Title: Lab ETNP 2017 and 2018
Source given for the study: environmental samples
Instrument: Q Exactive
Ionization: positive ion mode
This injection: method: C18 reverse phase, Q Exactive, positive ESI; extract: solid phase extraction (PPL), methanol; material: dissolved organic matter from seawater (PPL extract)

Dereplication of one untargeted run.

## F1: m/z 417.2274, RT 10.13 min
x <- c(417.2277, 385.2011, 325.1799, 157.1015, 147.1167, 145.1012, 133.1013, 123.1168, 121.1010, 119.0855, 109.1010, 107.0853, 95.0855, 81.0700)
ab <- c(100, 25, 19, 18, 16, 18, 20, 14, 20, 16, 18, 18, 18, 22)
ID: Fragments: 385.2011 C23H29O5+, 81.0700 C6H9+. Ion formula C24H33O6+; adduct and structure open. Confidence 0.99.
Possible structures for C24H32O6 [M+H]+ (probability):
  Okilactomycin, C=C1C(=O)C2(C)C(=O)OC34CC(C)C(C(=O)O)=CC3CCCC(C)CC(C)C1OC24 (0.06)
  COC(=O)C1CC2=CC(=O)CCC2(C)C2C(O)CC3(C)C(CCC34CCC(=O)O4)C12 (0.06)
  C=C1CC23CC1(CC)CCC2C12CCC(OC(C)=O)C(C)(C(=O)O1)C2C3C(=O)OC (0.04)
  not listed (0.84)

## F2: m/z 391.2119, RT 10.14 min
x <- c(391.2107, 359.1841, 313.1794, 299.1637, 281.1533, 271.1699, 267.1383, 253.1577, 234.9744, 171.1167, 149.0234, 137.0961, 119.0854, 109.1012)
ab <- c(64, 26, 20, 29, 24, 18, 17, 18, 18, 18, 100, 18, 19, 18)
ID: Ion formula C22H31O6+; adduct and structure open. Confidence 0.99.

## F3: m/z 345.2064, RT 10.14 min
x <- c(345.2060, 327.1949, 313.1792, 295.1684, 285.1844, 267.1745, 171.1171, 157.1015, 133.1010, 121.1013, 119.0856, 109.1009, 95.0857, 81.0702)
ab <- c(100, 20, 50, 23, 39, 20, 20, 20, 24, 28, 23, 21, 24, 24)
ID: Ion formula C21H29O4+; adduct and structure open. Confidence 1.00.

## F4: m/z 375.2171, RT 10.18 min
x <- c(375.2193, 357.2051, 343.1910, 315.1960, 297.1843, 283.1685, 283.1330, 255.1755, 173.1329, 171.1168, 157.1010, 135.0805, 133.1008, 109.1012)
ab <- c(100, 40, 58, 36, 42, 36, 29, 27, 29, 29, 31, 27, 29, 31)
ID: Unassigned.

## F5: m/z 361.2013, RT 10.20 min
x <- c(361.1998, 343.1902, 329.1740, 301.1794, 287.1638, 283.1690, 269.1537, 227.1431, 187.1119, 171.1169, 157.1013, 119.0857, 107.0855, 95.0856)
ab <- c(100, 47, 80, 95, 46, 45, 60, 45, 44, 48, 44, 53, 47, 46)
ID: Ion formula C21H29O5+; adduct and structure open. Confidence 1.00.

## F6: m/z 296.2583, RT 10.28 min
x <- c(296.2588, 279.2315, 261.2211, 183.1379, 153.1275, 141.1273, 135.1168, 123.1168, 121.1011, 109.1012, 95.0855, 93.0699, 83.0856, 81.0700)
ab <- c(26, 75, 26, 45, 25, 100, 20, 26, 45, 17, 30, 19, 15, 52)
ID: Ion formula C18H34NO2+; adduct and structure open. Confidence 1.00.

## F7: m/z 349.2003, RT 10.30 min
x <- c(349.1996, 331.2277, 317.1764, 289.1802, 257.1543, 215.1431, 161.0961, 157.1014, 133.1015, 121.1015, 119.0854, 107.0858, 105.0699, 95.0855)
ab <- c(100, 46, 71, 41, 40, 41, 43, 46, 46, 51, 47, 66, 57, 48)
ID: Ion formula C20H29O5+; adduct and structure open. Confidence 0.98.

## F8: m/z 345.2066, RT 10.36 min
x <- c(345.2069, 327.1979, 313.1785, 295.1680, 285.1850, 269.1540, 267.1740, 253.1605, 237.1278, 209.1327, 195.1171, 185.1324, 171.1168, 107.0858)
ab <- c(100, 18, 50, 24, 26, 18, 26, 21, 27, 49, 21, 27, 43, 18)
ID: Ion formula C21H29O4+; adduct and structure open. Confidence 1.00.

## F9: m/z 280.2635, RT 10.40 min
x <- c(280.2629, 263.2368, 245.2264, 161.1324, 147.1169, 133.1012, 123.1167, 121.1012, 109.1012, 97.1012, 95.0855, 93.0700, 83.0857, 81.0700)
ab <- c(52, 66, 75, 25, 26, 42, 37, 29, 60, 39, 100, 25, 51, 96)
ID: Ion formula C18H34NO+; adduct and structure open. Class: Fatty Acyls. Confidence 0.99.

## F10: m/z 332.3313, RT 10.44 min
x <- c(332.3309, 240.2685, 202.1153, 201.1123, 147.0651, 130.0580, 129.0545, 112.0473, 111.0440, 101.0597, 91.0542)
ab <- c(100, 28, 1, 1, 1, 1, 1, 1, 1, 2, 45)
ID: Fragments: 240.2685 C16H34N+, 91.0542 C7H7+. Benzyl-dimethyl-tetradecylammonium, CCCCCCCCCCCCCC[N+](C)(C)Cc1ccccc1 or a close isomer (C23H42N, [M]+). Class: Benzene and substituted derivatives. Confidence 0.96.
Possible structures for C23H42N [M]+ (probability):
  Benzyl-dimethyl-tetradecylammonium, CCCCCCCCCCCCCC[N+](C)(C)Cc1ccccc1 (0.96)
  not listed (0.04)

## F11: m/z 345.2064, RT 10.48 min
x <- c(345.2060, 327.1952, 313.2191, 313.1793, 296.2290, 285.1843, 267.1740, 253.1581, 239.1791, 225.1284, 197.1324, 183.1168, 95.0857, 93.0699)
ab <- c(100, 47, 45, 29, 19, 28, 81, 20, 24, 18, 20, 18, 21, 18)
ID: Ion formula C21H29O4+; adduct and structure open. Confidence 1.00.

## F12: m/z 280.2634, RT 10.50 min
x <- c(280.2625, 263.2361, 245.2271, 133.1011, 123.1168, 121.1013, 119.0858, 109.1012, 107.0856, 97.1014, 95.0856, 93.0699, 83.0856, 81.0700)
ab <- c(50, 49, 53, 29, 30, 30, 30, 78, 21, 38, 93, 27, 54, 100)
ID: Ion formula C18H34NO+; adduct and structure open. Confidence 0.99.

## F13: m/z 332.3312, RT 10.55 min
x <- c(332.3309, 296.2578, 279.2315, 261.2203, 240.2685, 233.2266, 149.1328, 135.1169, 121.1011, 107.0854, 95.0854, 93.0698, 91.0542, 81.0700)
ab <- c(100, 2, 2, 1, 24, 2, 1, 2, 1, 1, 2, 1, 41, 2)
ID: Assigned ions: 240.2685 C16H34N+, 233.2266 C17H29+, 135.1169 C10H15+, 95.0854 C7H11+, 91.0542 C7H7+, 81.0700 C6H9+. Benzyl-dimethyl-tetradecylammonium, CCCCCCCCCCCCCC[N+](C)(C)Cc1ccccc1 or a close isomer (C23H42N, [M]+). Class: Benzene and substituted derivatives. Confidence 0.95.
Possible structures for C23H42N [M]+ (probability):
  Benzyl-dimethyl-tetradecylammonium, CCCCCCCCCCCCCC[N+](C)(C)Cc1ccccc1 (0.95)
  not listed (0.05)

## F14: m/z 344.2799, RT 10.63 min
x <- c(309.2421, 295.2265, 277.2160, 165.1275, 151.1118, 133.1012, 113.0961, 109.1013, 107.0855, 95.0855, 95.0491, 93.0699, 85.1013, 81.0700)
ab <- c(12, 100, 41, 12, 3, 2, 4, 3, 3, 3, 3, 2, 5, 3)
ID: Ion formula C19H38NO4+; adduct and structure open. Class: Fatty Acyls. Confidence 1.00.

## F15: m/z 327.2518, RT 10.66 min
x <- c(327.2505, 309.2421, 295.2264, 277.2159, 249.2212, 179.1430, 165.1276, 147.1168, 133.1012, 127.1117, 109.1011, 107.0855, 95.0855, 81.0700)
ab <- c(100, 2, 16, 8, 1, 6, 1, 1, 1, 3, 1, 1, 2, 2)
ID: No confident match or formula.

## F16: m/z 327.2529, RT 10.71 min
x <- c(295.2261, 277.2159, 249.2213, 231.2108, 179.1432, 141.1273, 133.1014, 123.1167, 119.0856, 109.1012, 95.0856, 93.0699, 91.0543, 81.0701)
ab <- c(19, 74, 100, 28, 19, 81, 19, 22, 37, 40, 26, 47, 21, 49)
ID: Likely formula C19H34O4 ([M+H]+, ion C19H35O4+). Confidence 0.99.

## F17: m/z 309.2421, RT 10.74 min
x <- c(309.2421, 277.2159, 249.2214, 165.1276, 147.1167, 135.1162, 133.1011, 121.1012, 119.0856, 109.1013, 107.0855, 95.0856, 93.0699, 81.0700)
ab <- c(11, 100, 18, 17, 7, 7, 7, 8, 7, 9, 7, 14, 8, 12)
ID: Ion formula C19H33O3+; adduct and structure open. Class: Fatty Acyls. Confidence 0.99.

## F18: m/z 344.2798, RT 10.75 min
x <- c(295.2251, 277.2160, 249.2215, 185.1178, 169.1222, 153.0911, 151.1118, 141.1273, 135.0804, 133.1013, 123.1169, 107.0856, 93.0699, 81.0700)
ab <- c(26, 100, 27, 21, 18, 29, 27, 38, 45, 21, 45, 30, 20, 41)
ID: Ion formula C19H38NO4+; adduct and structure open. Class: Fatty Acyls. Confidence 1.00.

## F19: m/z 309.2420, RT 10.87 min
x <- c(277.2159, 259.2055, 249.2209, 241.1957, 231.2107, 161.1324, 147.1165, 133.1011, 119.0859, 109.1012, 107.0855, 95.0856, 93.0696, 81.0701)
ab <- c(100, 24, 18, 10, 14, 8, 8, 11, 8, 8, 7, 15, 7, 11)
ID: Fragment formulas: 277.2159 C18H29O2+, 259.2055 C18H27O+. Ion formula C19H33O3+; adduct and structure open. Confidence 1.00.

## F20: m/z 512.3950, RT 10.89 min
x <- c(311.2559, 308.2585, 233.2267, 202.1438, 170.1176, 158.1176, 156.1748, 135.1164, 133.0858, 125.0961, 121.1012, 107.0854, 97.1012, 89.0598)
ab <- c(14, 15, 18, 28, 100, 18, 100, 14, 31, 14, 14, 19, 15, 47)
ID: Ion formula C29H54NO6+; adduct and structure open. Confidence 0.97.
